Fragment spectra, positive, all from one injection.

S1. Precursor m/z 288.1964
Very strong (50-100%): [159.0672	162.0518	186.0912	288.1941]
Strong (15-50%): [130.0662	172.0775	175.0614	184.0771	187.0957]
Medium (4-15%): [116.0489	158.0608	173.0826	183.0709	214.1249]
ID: Composition C18H26NO2+; not identified further. Likely class: Quinolines and derivatives. Confidence 0.98. Retention 6.2 min.
Assigned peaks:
116.0489 C8H6N+ (loss of C10H20O2)
158.0608 C10H8NO+ (loss of C8H18O)
159.0672 C10H9NO+•
175.0614 C10H9NO2+•
186.0912 C12H12NO+ (loss of C6H14O)
288.1941 C18H26NO2+ precursor

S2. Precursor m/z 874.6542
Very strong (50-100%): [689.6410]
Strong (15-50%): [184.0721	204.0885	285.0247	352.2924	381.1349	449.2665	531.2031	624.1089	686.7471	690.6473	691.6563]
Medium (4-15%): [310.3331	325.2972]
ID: PS 42:1, C48H92NO10P, [M+H]+; phosphatidylserine by its class-specific fragments. Retention 7.9 min.
Assigned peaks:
689.6410 C45H85O4+ (loss of C3H8NO6P)
691.6563 C45H87O4+ (loss of C3H6NO6P)

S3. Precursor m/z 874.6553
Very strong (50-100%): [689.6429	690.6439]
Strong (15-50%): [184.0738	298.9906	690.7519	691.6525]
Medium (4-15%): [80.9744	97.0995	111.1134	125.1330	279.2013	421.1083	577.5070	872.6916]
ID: Lipid: PS 42:1 (C48H92NO10P, [M+H]+). Retention 8.4 min.
Assigned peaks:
80.9744 H2O3P+
125.1330 C9H17+
689.6429 C45H85O4+ (loss of C3H8NO6P)

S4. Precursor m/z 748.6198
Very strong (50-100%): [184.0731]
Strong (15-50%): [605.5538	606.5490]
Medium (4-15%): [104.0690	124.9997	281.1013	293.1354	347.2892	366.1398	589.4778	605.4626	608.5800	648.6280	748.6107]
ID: [M+H]+ of PC O-34:0, C42H86NO7P (rule-based lipid annotation). Retention 9.4 min.
Assigned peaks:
124.9997 C2H6O4P+
184.0731 C5H15NO4P+
648.6280 C42H82NO3+ (loss of H5O4P)

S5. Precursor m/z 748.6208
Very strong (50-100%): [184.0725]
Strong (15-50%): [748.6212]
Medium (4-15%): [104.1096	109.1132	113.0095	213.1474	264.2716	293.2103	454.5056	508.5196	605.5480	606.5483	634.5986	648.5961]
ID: Level 3: PC O-34:0 | C42H86NO7P | [M+H]+. Retention 9.4 min.
Assigned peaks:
184.0725 C5H15NO4P+
213.1474 C12H21O3+
293.2103 C18H29O3+
605.5480 C39H73O4+ (loss of C3H14NO3P)
648.5961 C41H78NO4+ (loss of CH9O3P)
748.6212 C42H87NO7P+ precursor

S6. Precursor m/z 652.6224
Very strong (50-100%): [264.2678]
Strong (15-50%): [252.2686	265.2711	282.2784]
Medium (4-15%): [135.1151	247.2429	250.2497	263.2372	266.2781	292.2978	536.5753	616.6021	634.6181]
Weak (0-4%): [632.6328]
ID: C41H82NO4+; most likely C41H81NO4 as [M+H]+. No structure assigned. Likely class: Sphingolipids. Confidence 0.92. Retention 10.6 min.
Assigned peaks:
247.2429 C18H31+
252.2686 C17H34N+
263.2372 C18H31O+
264.2678 C18H34N+
282.2784 C18H36NO+
292.2978 C20H38N+
536.5753 C36H74NO+ (loss of C5H8O3)
616.6021 C41H78NO2+ (loss of 2 H2O)

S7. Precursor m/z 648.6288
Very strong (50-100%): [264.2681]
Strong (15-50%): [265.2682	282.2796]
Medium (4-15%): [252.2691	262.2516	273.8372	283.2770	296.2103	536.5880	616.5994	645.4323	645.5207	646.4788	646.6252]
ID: [M+H]+ of Cer 18:1;O2/24:1, C42H81NO3 (rule-based lipid annotation). Retention 11.1 min.
Assigned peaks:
252.2691 C17H34N+
262.2516 C18H32N+
264.2681 C18H34N+
282.2796 C18H36NO+
616.5994 C41H78NO2+ (loss of CH4O)

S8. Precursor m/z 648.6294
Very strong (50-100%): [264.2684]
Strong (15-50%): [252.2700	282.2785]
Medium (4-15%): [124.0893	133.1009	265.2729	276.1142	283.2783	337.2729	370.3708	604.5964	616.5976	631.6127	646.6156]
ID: Cer 18:1;O2/24:1, C42H81NO3, [M+H]+; ceramide by its class-specific fragments. Retention 11.1 min.
Assigned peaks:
133.1009 C10H13+
264.2684 C18H34N+
282.2785 C18H36NO+
337.2729 C21H37O3+

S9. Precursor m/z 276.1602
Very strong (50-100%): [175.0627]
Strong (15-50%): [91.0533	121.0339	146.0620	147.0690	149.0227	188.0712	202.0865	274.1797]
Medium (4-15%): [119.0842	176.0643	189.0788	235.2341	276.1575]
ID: C16H22NO3+; most likely C16H21NO3 as [M+H]+. No structure assigned. Confidence 0.90. Retention 11.1 min.
Assigned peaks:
91.0533 C7H7+ (loss of C9H15NO3)
149.0227 C8H5O3+ (loss of C8H17N)
175.0627 C10H9NO2+•
188.0712 C11H10NO2+ (loss of C5H12O)
202.0865 C12H12NO2+ (loss of C4H10O)
276.1575 C16H22NO3+ precursor
Ranked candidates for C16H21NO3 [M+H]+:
3-hydroxy-2-(7-hydroxyheptyl)-1H-quinolin-4-one, OCCCCCCCc1nc2ccccc2c(O)c1O (in silico), p=8%
CCCC(O)CCCc1nc2ccccc2c(O)c1O (in silico), p=3%
other, p=89%

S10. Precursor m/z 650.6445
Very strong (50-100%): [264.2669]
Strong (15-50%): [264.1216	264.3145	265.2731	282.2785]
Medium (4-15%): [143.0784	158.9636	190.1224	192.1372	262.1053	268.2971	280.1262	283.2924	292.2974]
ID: ceramide; Cer 18:1;O2/24:0; C42H83NO3; [M+H]+. Retention 12.0 min.
Assigned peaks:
192.1372 C12H18NO+
264.2669 C18H34N+
282.2785 C18H36NO+

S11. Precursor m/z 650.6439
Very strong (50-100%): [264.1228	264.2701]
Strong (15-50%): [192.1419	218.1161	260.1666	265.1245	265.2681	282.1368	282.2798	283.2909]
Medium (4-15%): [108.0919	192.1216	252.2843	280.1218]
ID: Lipid: Cer 18:1;O2/24:0 (C42H83NO3, [M+H]+). Retention 12.1 min.
Assigned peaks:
282.2798 C18H36NO+

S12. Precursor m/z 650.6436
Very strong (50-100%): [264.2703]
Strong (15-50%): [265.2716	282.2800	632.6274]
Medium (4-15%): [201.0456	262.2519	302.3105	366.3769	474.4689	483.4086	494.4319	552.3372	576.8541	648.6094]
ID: Level 3: Cer 18:1;O2/24:0 | C42H83NO3 | [M+H]+. Retention 12.9 min.
Assigned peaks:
262.2519 C18H32N+
282.2800 C18H36NO+

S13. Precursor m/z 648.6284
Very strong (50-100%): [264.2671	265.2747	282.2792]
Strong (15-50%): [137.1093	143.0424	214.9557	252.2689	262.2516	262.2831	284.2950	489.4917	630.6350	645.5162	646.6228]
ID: ceramide; Cer 18:1;O2/24:1; C42H81NO3; [M+H]+. Double-bond positions are not determined. Retention 13.1 min.
Assigned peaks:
252.2689 C17H34N+
262.2516 C18H32N+
264.2671 C18H34N+
282.2792 C18H36NO+
284.2950 C18H38NO+

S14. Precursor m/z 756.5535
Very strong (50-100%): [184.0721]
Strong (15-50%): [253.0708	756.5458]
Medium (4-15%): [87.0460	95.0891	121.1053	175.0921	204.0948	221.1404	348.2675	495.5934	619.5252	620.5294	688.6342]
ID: PC 34:3, C42H78NO8P, [M+H]+; phosphatidylcholine by its class-specific fragments. Only the total of carbons and double bonds is known. Retention 13.1 min.
Assigned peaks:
184.0721 C5H15NO4P+
619.5252 C39H71O5+ (loss of C3H8NO3P)
620.5294 C39H73O3P+•
756.5458 C42H79NO8P+ precursor

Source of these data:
Organism listed for the study: Pseudomonas aeruginosa group
MS platform: maXis
Material: sputum culture in artificial CF medium
Setting: pH 5
Health: cystic fibrosis
Dataset: WinCF pH Experiments
Keywords: cystic fibrosis
